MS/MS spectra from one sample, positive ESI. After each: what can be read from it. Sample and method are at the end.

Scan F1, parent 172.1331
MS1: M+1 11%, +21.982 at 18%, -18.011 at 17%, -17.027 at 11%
	67.0550  4004 C5H7+ (C4H11NO2 lost)
	81.0707  387
	83.0862  454 C6H11+ (C3H7NO2 lost)
	85.0654  408 C5H9O+ (C4H9NO lost)
	89.0716  552
	93.0705  309
	95.0863  654 C7H11+ (C2H7NO2 lost)
	109.1015  9999 C8H13+ (CH5NO2 lost)
	111.0808  305
	119.0857  527 C9H11+ (2 H2O + NH3 lost)
	126.1111  803
	137.0966  515 C9H13O+ (H2O + NH3 lost)
	155.1067  1249 C9H15O2+ (NH3 lost)
Annotation?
Composition C9H18NO2+; not identified further. It comes off at 1181 s. Energy setting: 35.

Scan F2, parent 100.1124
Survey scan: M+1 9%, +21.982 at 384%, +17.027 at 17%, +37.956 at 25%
	50.9747  315
	55.0185  588
	55.0548  863 C4H7+ (C2H7N lost)
	56.0498  440 C3H6N+ (C3H8 lost)
	58.0659  662 C3H8N+ (C3H6 lost)
	59.0612  3026
	60.0452  2620
	72.0451  407
	72.0813  443 C4H10N+ (C2H4 lost)
	82.0656  638
	83.0326  355
	83.0498  833
	83.0861  9999 C6H11+ (NH3 lost)
	100.1124  4211 C6H14N+ (precursor)
Which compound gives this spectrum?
Composition C6H14N+; not identified further. Likely class: Organonitrogen compounds. It comes off at 1069 s. Energy setting: 35.

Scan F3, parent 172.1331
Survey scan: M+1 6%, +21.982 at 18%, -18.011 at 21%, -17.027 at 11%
	67.0550  3432 C5H7+ (C4H11NO2 lost)
	72.0453  391
	81.0704  395
	83.0863  528 C6H11+ (C3H7NO2 lost)
	88.0399  377
	89.0718  466
	95.0863  618 C7H11+ (C2H7NO2 lost)
	109.1016  9999 C8H13+ (CH5NO2 lost)
	111.0810  347
	119.0860  467 C9H11+ (2 H2O + NH3 lost)
	126.1113  567
	137.0965  636 C9H13O+ (H2O + NH3 lost)
	155.1068  1300 C9H15O2+ (NH3 lost)
	172.1331  379 C9H18NO2+ (precursor)
Best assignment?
Composition C9H18NO2+; not identified further. It comes off at 1088 s. Energy setting: 35.

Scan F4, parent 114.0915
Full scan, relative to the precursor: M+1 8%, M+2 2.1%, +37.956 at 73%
	69.0705  188 C5H9+ (CH3NO lost)
	72.0815  270 C4H10N+ (C2H2O lost)
	74.0970  76
	79.0549  235 C6H7+ (H2O + NH3 lost)
	96.0644  54
	96.0813  277 C6H10N+ (H2O lost)
	97.0654  130 C6H9O+ (NH3 lost)
	114.0917  9999 C6H12NO+ (precursor)
Best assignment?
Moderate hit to Caprolactam, O=C1CCCCCN1; C6H11NO as [M+H]+. The formula is firmer than the structure. The isomer Cyclohexanone oxime (ON=C1CCCCC1) fits about as well. Belongs to Organoheterocyclic compounds > Lactams. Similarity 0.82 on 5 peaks. It comes off at 847 s. Energy setting: 35.

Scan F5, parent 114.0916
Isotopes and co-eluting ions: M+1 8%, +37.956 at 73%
	68.0503  51 C4H6N+ (C2H6O lost)
	69.0704  206 C5H9+ (CH3NO lost)
	72.0814  174 C4H10N+ (C2H2O lost)
	73.0653  58
	79.0548  331 C6H7+ (H2O + NH3 lost)
	86.0605  56
	96.0814  293 C6H10N+ (H2O lost)
	97.0651  163 C6H9O+ (NH3 lost)
	104.0822  63
	114.0917  9999 C6H12NO+ (precursor)
Annotation?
Level 2: Caprolactam | C6H11NO | [M+H]+ | C1CCCCC(=O)N1 Alternative with the same formula: Cyclohexanone oxime (ON=C1CCCCC1). (Organoheterocyclic compounds > Lactams). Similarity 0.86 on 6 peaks. It comes off at 1111 s. Energy setting: 35.

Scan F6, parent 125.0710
	84.0451  644 C4H6NO+ (C2H3N lost)
	84.0814  665
	97.0768  567 C5H9N2+ (CO lost)
	107.0607  2700 C6H7N2+ (H2O lost)
	125.0714  9999 C6H9N2O+ (precursor)
Best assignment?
Ion C6H9N2O+, likely [M+H]+ of C6H8N2O; structure open. It comes off at 1170 s. Energy setting: 35.

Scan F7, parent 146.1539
	72.0814  9999 C4H10N+ (C4H10O lost)
	74.9134  526
	84.0817  835 C5H10N+ (C3H10O lost)
	86.0606  907
	86.0969  4094 C5H12N+ (C3H8O lost)
	100.0761  851
	105.0699  943
	112.1128  1977 C7H14N+ (CH6O lost)
	123.9648  2844
	128.0712  729
	128.1435  3767 C8H18N+ (H2O lost)
	129.1389  2054
	133.8473  673
	146.1543  8100 C8H20NO+ (precursor)
Identity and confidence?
Ion C8H20NO+, likely [M+H]+ of C8H19NO; structure open. It comes off at 1084 s. Energy setting: 35.

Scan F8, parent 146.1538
	57.0342  917 C3H5O+ (C5H15N lost)
	57.0807  502
	58.0661  658 C3H8N+ (C5H12O lost)
	64.9281  871
	70.0567  534
	72.0815  9999 C4H10N+ (C4H10O lost)
	84.0812  812 C5H10N+ (C3H10O lost)
	86.0968  4614 C5H12N+ (C3H8O lost)
	98.0115  588
	100.0767  793
	112.1125  1671 C7H14N+ (CH6O lost)
	123.9646  3842
	128.0500  657
	128.0710  1222
	128.1433  3352 C8H18N+ (H2O lost)
	129.1388  2544
	146.1542  8725 C8H20NO+ (precursor)
Best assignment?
Ion C8H20NO+, likely [M+H]+ of C8H19NO; structure open. It comes off at 1045 s. Energy setting: 35.

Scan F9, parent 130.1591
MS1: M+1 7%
	57.0706  408 C4H9+ (C4H11N lost)
	67.0548  76
	72.0815  65 C4H10N+ (C4H10 lost)
	74.0971  1201 C4H12N+ (C4H8 lost)
	84.0813  298
	85.0402  184
	85.0653  113
	86.0605  113
	88.0510  53
	88.0762  191
	89.0352  248
	89.0601  194
	89.0795  149
	112.0756  83
	114.0911  55
	130.1591  9999 C8H20N+ (precursor)
What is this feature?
Composition C8H20N+; not identified further. Likely class: Organonitrogen compounds. It comes off at 859 s. Energy setting: 35.

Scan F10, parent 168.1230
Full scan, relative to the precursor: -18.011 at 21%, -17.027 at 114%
	72.0814  1140
	74.0401  710
	89.0603  9999 C4H9O2+ (C2H9NO2 lost)
	109.0660  657
	127.0356  2225
	127.0622  1550
	127.0753  614
	128.9536  4099
	133.0869  956 C6H13O3+ (H2O + NH3 lost)
	141.0669  671
	151.0867  926
	151.0968  3757 C6H15O4+ (NH3 lost)
Which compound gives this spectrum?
Composition C6H18NO4+; not identified further. Likely class: Organooxygen compounds. It comes off at 993 s. Energy setting: 35.
Possible structures for C6H14O4 [M+NH4]+ (probability): Triethylene glycol, OCCOCCOCCO (0.38); none of these (0.62)

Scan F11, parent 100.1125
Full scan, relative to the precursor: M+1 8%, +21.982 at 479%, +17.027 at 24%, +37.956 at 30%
	55.0186  800
	55.0550  853 C4H7+ (C2H7N lost)
	55.9873  348
	56.0500  465 C3H6N+ (C3H8 lost)
	58.0659  570 C3H8N+ (C3H6 lost)
	59.0611  3419
	60.0451  2990
	72.0450  824
	72.0814  454 C4H10N+ (C2H4 lost)
	82.0657  1404
	83.0499  847
	83.0861  9999 C6H11+ (NH3 lost)
	100.1126  5488 C6H14N+ (precursor)
Identity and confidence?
Composition C6H14N+; not identified further. Likely class: Organonitrogen compounds. It comes off at 1092 s. Energy setting: 35.

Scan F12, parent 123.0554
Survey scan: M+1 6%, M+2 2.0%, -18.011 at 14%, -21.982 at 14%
	67.0548  56 C5H7+ (CN2O lost)
	80.0501  618 C5H6N+ (HNCO lost)
	81.0705  100
	95.0858  73
	96.0448  166 C5H6NO+ (HCN lost)
	100.0251  52
	123.0555  9999 C6H7N2O+ (precursor)
Best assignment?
Best structure, with high confidence: Nicotinamide, NC(=O)c1cccnc1 (C6H6N2O, [M+H]+). Likely class: Pyridines and derivatives. It comes off at 875 s. Energy setting: 35.
Possible structures for C6H6N2O [M+H]+ (probability): Nicotinamide, NC(=O)c1cccnc1 (0.90); none of these (0.10)

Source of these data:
Sample: a blank or control run
Accession: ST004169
